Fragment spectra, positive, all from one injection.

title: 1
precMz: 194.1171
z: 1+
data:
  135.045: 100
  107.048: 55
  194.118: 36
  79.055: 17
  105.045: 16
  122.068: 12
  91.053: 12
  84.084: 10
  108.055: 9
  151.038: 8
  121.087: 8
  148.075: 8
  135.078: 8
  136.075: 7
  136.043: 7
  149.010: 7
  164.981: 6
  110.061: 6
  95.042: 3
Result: The ion is C11H16NO2+. (p = 0.99). tR 2.3 min.
Assigned peaks: 194.118 C11H16NO2+ (precursor) | 148.075 C9H10NO+ (C2H6O lost) | 136.075 C8H10NO+ (C3H6O lost) | 135.045 C8H7O2+ (C3H9N lost) | 110.061 C6H8NO+ (C5H8O lost) | 79.055 C6H7+ (C5H9NO2 lost)

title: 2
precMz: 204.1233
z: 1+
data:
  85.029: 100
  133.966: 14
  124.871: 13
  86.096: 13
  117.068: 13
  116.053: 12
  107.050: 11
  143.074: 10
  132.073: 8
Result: The ion is C9H18NO4+. (p = 0.96). tR 2.3 min.
Assigned peaks: 107.050 C7H7O+ (C2H11NO3 lost) | 86.096 C5H12N+ (C4H6O4 lost) | 85.029 C4H5O2+ (C5H13NO2 lost)

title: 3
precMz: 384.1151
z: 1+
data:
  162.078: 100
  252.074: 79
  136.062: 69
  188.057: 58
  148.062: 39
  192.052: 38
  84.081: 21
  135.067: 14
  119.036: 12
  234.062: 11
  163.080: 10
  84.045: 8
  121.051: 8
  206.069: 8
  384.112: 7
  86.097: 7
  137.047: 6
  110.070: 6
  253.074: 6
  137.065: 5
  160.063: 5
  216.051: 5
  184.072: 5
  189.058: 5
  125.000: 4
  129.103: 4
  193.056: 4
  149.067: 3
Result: [M+H]+ of C14H17N5O8. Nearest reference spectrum S-N6-succinyladenosine, O=C(O)CC(Nc1ncnc2c1ncn2C1OC(CO)C(O)C1O)C(=O)O; the fit is partial, so an isomer is as likely. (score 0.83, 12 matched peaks). tR 2.3 min.
Assigned peaks: 384.112 C14H18N5O8+ (precursor) | 252.074 C9H10N5O4+ (C5H8O4 lost) | 192.052 C7H6N5O2+ (C7H12O6 lost) | 162.078 C7H8N5+ | 135.067 C6H7N4+ | 121.051 C5H5N4+ | 119.036 C5H3N4+

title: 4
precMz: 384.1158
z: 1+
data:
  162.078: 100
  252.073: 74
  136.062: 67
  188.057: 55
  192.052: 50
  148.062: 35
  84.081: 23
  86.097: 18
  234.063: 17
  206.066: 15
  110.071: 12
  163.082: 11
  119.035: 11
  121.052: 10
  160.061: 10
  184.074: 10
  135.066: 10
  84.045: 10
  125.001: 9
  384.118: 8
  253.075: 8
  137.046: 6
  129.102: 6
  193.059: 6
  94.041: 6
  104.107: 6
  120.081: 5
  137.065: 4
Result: Formula C14H17N5O8, ion [M+H]+. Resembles S-N6-succinyladenosine (O=C(O)CC(Nc1ncnc2c1ncn2C1OC(CO)C(O)C1O)C(=O)O) but not peak for peak; possibly an isomer. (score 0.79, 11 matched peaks). tR 2.3 min.
Assigned peaks: 384.118 C14H18N5O8+ (precursor) | 252.073 C9H10N5O4+ (C5H8O4 lost) | 234.063 C9H8N5O3+ (C5H10O5 lost) | 162.078 C7H8N5+ | 148.062 C6H6N5+ | 121.052 C5H5N4+

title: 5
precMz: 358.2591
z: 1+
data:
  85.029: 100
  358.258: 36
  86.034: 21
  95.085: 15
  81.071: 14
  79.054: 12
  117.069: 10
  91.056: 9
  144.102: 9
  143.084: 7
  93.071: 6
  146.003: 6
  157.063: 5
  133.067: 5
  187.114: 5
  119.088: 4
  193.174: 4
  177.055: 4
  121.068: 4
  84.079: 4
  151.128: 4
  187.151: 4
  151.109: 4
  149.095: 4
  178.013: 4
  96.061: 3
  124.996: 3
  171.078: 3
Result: Fragments are those of a acylcarnitine. Mass fits CAR 12:1;O, C19H35NO5, as [M+H]+. tR 2.8 min.
Assigned peaks: 358.258 C19H36NO5+ (precursor) | 177.055 C10H9O3+ (C9H27NO2 lost) | 144.102 C7H14NO2+ | 95.085 C7H11+ | 85.029 C4H5O2+ | 81.071 C6H9+ | 79.054 C6H7+

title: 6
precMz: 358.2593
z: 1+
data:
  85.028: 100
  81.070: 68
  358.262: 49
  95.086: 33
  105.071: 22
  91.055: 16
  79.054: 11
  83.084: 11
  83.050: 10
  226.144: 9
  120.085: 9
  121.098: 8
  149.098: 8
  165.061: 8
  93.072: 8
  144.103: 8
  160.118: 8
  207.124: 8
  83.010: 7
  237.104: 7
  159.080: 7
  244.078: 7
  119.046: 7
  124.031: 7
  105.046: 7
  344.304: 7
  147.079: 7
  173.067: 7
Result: CAR 12:1;O, C19H35NO5, [M+H]+; acylcarnitine by its class-specific fragments. tR 2.8 min.
Assigned peaks: 358.262 C19H36NO5+ (precursor) | 226.144 C12H20NO3+ (C7H16O2 lost) | 207.124 C9H19O5+ (C10H17N lost) | 159.080 C11H11O+ (C8H25NO4 lost) | 144.103 C7H14NO2+ | 105.071 C8H9+ | 95.086 C7H11+ | 91.055 C7H7+ | 85.028 C4H5O2+ | 83.050 C5H7O+ | 81.070 C6H9+ | 79.054 C6H7+

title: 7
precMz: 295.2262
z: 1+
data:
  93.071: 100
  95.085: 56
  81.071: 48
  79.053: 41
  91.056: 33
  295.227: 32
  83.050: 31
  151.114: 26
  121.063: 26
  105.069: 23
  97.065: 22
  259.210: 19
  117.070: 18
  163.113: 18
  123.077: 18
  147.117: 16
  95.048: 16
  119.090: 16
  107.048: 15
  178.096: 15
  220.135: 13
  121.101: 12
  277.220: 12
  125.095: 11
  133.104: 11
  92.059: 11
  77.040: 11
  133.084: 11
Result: The ion is C18H31O3+. (p = 1.00). tR 2.8 min.
Assigned peaks: 295.227 C18H31O3+ (precursor) | 163.113 C11H15O+ (C7H16O2 lost) | 147.117 C11H15+ (C7H16O3 lost) | 121.101 C9H13+ (C9H18O3 lost) | 117.070 C9H9+ (C9H22O3 lost) | 105.069 C8H9+ (C10H22O3 lost) | 97.065 C6H9O+ (C12H22O2 lost) | 95.085 C7H11+ | 93.071 C7H9+ | 83.050 C5H7O+ | 81.071 C6H9+

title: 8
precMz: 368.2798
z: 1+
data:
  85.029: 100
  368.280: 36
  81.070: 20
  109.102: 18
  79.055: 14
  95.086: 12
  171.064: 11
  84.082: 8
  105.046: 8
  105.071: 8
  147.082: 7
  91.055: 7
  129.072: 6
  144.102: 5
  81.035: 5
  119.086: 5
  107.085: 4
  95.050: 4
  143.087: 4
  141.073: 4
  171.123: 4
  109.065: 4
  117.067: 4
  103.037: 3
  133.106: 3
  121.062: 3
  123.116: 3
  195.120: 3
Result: The ion is C21H38NO4+. (p = 1.00). tR 2.9 min.
Assigned peaks: 368.280 C21H38NO4+ (precursor) | 171.064 C8H11O4+ (C13H27N lost) | 147.082 C10H11O+ | 144.102 C7H14NO2+ | 119.086 C9H11+ | 109.102 C8H13+ | 107.085 C8H11+ | 105.071 C8H9+ | 95.086 C7H11+ | 95.050 C6H7O+ | 91.055 C7H7+ | 85.029 C4H5O2+ | 81.070 C6H9+ | 79.055 C6H7+

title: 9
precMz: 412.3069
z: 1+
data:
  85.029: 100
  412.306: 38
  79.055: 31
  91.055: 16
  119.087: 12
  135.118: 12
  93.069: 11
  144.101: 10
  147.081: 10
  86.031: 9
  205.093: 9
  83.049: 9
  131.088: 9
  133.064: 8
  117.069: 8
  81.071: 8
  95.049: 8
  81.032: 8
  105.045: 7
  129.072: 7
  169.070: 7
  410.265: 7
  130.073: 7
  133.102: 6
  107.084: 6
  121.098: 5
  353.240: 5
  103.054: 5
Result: [M+H]+ of CAR 16:2;O, C23H41NO5 (rule-based lipid annotation). tR 3.0 min.
Assigned peaks: 412.306 C23H42NO5+ (precursor) | 147.081 C10H11O+ | 135.118 C10H15+ | 133.102 C10H13+ | 133.064 C9H9O+ | 119.087 C9H11+ | 103.054 C8H7+ | 95.049 C6H7O+ | 93.069 C7H9+ | 91.055 C7H7+ | 85.029 C4H5O2+ | 83.049 C5H7O+ | 81.071 C6H9+ | 79.055 C6H7+

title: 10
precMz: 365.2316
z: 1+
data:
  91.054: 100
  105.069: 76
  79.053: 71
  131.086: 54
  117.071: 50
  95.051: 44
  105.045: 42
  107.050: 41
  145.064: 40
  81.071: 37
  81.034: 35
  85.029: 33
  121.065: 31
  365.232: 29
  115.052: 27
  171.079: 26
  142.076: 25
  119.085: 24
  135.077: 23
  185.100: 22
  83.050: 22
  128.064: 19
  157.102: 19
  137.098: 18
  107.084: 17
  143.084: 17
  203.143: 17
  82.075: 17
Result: The ion is C21H33O5+. (p = 0.96). tR 3.0 min.
Assigned peaks: 365.232 C21H33O5+ (precursor) | 203.143 C14H19O+ (C7H14O4 lost) | 157.102 C12H13+ | 131.086 C10H11+ | 121.065 C8H9O+ | 119.085 C9H11+ | 117.071 C9H9+ | 107.050 C7H7O+ | 105.069 C8H9+ | 91.054 C7H7+ | 85.029 C4H5O2+ | 83.050 C5H7O+ | 81.071 C6H9+ | 81.034 C5H5O+ | 79.053 C6H7+

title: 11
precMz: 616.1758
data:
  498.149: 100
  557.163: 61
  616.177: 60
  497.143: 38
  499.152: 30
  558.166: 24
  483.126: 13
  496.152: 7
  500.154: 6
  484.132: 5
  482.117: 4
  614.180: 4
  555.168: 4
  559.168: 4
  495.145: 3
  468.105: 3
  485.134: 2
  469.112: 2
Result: Unassigned. tR 3.1 min.

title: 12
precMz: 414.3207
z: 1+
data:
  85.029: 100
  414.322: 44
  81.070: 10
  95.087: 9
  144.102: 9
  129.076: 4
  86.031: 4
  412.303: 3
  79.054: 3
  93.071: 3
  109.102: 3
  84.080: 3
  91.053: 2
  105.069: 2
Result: Level 3: CAR 16:1;O | C23H43NO5 | [M+H]+. tR 3.1 min.
Assigned peaks: 414.322 C23H44NO5+ (precursor) | 144.102 C7H14NO2+ | 85.029 C4H5O2+ | 81.070 C6H9+

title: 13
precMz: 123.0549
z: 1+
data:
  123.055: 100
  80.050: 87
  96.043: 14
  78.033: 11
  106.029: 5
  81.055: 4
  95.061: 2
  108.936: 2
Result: The ion is C6H7N2O+. (p = 1.00). tR 3.1 min.
Assigned peaks: 123.055 C6H7N2O+ (precursor) | 106.029 C6H4NO+ (NH3 lost) | 80.050 C5H6N+ (HNCO lost) | 78.033 C5H4N+ (CH3NO lost)

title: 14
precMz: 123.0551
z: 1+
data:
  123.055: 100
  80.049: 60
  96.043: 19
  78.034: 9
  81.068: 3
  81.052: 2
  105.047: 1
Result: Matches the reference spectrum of Nicotinamide. Formula C6H6N2O, ion [M+H]+, structure N=C(O)c1cccnc1. Could also be Isonicotinamide (NC(=O)c1ccncc1). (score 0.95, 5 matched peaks). tR 3.1 min.
Assigned peaks: 123.055 C6H7N2O+ (precursor) | 80.049 C5H6N+ (HNCO lost) | 78.034 C5H4N+ (CH3NO lost)

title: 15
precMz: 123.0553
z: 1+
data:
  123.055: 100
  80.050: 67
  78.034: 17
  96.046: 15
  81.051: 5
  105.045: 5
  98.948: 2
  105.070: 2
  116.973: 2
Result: Best structure, with high confidence: Nicotinamide, NC(=O)c1cccnc1 (C6H6N2O, [M+H]+). Likely class: Pyridines and derivatives. (p = 0.90). tR 3.1 min.
Ranked candidates for C6H6N2O [M+H]+: Nicotinamide, NC(=O)c1cccnc1, p=0.90 | none of these, p=0.10
Assigned peaks: 123.055 C6H7N2O+ (precursor) | 105.045 C6H5N2+ (H2O lost) | 96.046 C5H6NO+ (HCN lost) | 80.050 C5H6N+ (HNCO lost) | 78.034 C5H4N+ (CH3NO lost)

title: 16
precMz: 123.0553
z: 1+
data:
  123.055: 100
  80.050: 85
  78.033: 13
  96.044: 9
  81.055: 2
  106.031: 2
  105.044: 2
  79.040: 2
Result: Best structure, with high confidence: Nicotinamide, NC(=O)c1cccnc1 (C6H6N2O, [M+H]+). (p = 0.90). tR 3.1 min.
Ranked candidates for C6H6N2O [M+H]+: Nicotinamide, NC(=O)c1cccnc1, p=0.90 | none of these, p=0.10
Assigned peaks: 123.055 C6H7N2O+ (precursor) | 96.044 C5H6NO+ (HCN lost) | 80.050 C5H6N+ (HNCO lost) | 78.033 C5H4N+ (CH3NO lost)

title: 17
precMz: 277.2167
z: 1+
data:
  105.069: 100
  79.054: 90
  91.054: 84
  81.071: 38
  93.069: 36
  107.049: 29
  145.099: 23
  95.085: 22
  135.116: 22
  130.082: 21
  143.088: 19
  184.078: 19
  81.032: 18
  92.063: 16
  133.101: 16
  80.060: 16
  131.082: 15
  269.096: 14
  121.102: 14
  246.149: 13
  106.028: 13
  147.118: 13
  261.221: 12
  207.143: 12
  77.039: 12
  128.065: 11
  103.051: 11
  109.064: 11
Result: The ion is C18H29O2+. (p = 1.00). tR 3.2 min.
Ranked candidates for C18H28O2 [M+H]+: 19-Nor-5-androstenediol, CC12CCC3C4CCC(O)CC4=CCC3C1CCC2O, p=0.11 | Bolandiol, CC12CCC3C4CCC(O)C=C4CCC3C1CCC2O, p=0.09 | CC12CCCC1C1CCC3CC(=O)C(O)CC3C1CC2, p=0.04 | none of these, p=0.76
Assigned peaks: 133.101 C10H13+ (C8H16O2 lost) | 121.102 C9H13+ (C9H16O2 lost) | 109.064 C7H9O+ (C11H20O lost) | 107.049 C7H7O+ (C11H22O lost) | 105.069 C8H9+ (C10H20O2 lost) | 95.085 C7H11+ (C11H18O2 lost) | 91.054 C7H7+ (C11H22O2 lost) | 81.071 C6H9+ (C12H20O2 lost) | 79.054 C6H7+ (C12H22O2 lost) | 77.039 C6H5+

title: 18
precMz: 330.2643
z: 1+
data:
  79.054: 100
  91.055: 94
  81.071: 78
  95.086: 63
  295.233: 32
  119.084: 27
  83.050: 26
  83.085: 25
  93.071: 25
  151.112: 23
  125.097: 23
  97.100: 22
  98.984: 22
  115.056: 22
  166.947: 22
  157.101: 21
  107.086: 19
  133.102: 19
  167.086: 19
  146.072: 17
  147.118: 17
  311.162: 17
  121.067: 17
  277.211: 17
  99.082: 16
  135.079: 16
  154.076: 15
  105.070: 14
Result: C18H36NO4+; most likely C18H32O4 as [M+NH4]+. No structure assigned. (p = 0.91). tR 3.2 min.
Assigned peaks: 157.101 C12H13+ (C6H23NO4 lost) | 151.112 C10H15O+ (C8H21NO3 lost) | 147.118 C11H15+ (C7H21NO4 lost) | 133.102 C10H13+ (C8H23NO4 lost) | 125.097 C8H13O+ | 107.086 C8H11+ | 105.070 C8H9+ | 97.100 C7H13+ | 95.086 C7H11+ | 93.071 C7H9+ | 91.055 C7H7+ | 83.085 C6H11+ | 83.050 C5H7O+ | 81.071 C6H9+ | 79.054 C6H7+

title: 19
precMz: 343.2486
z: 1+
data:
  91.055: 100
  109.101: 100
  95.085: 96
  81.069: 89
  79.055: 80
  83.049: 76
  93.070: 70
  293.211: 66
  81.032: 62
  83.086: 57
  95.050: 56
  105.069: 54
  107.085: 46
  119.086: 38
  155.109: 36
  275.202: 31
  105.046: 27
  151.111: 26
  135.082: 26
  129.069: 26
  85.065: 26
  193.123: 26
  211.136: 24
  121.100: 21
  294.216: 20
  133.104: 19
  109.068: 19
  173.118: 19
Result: C19H35O5+; most likely C19H34O5 as [M+H]+. No structure assigned. (p = 0.82). tR 3.2 min.
Assigned peaks: 293.211 C18H29O3+ (CH6O2 lost) | 275.202 C18H27O2+ (CH8O3 lost) | 173.118 C9H17O3+ (C10H18O2 lost) | 119.086 C9H11+ | 109.101 C8H13+ | 107.085 C8H11+ | 95.085 C7H11+ | 95.050 C6H7O+ | 93.070 C7H9+ | 91.055 C7H7+ | 85.065 C5H9O+ | 83.086 C6H11+ | 83.049 C5H7O+ | 81.069 C6H9+ | 79.055 C6H7+

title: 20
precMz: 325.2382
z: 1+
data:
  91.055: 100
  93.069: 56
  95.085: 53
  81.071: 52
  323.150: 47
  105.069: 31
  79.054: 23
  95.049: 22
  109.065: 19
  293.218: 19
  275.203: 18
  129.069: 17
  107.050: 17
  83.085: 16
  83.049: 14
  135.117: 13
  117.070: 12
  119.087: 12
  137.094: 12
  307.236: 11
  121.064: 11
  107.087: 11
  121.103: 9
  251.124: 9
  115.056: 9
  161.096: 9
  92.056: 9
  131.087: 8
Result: The ion is C19H33O4+. (p = 1.00). tR 3.2 min.
Assigned peaks: 161.096 C11H13O+ (C8H20O3 lost) | 135.117 C10H15+ (C9H18O4 lost) | 129.069 C10H9+ (C9H24O4 lost) | 121.064 C8H9O+ | 119.087 C9H11+ | 117.070 C9H9+ | 109.065 C7H9O+ | 107.050 C7H7O+ | 105.069 C8H9+ | 95.085 C7H11+ | 95.049 C6H7O+ | 93.069 C7H9+ | 91.055 C7H7+ | 83.085 C6H11+ | 83.049 C5H7O+ | 81.071 C6H9+ | 79.054 C6H7+

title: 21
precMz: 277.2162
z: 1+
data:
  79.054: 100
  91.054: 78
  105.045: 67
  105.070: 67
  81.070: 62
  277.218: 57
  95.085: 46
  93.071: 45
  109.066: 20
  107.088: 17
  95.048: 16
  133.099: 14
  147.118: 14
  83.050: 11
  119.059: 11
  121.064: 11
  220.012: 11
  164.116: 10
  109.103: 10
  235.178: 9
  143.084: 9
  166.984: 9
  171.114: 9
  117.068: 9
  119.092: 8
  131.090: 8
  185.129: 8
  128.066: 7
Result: The ion is C18H29O2+. (p = 1.00). tR 3.2 min.
Assigned peaks: 277.218 C18H29O2+ (precursor) | 147.118 C11H15+ (C7H14O2 lost) | 105.070 C8H9+ (C10H20O2 lost) | 95.085 C7H11+ (C11H18O2 lost) | 95.048 C6H7O+ (C12H22O lost) | 93.071 C7H9+ (C11H20O2 lost) | 91.054 C7H7+ (C11H22O2 lost) | 83.050 C5H7O+ (C13H22O lost) | 81.070 C6H9+ (C12H20O2 lost) | 79.054 C6H7+ (C12H22O2 lost)

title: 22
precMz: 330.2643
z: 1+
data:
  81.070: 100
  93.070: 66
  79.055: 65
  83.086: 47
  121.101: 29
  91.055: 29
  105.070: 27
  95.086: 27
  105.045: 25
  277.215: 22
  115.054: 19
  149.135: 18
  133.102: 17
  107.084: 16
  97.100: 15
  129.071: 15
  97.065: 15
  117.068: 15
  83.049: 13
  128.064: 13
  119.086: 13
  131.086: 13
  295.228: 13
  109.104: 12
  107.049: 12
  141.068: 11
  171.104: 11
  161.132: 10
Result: C18H36NO4+; most likely C18H32O4 as [M+NH4]+. No structure assigned. (p = 0.96). tR 3.2 min.
Assigned peaks: 295.228 C18H31O3+ (H2O + NH3 lost) | 277.215 C18H29O2+ (2 H2O + NH3 lost) | 161.132 C12H17+ (C6H19NO4 lost) | 133.102 C10H13+ (C8H23NO4 lost) | 131.086 C10H11+ (C8H25NO4 lost) | 129.071 C10H9+ | 121.101 C9H13+ | 119.086 C9H11+ | 115.054 C9H7+ | 107.049 C7H7O+ | 105.070 C8H9+ | 97.100 C7H13+ | 97.065 C6H9O+ | 95.086 C7H11+ | 93.070 C7H9+ | 91.055 C7H7+ | 83.086 C6H11+ | 83.049 C5H7O+ | 81.070 C6H9+ | 79.055 C6H7+

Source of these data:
MS platform: maXis
Study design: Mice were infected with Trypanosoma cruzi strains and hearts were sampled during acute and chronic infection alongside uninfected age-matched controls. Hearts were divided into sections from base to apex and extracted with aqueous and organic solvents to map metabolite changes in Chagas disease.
Run type: pooled QC
Data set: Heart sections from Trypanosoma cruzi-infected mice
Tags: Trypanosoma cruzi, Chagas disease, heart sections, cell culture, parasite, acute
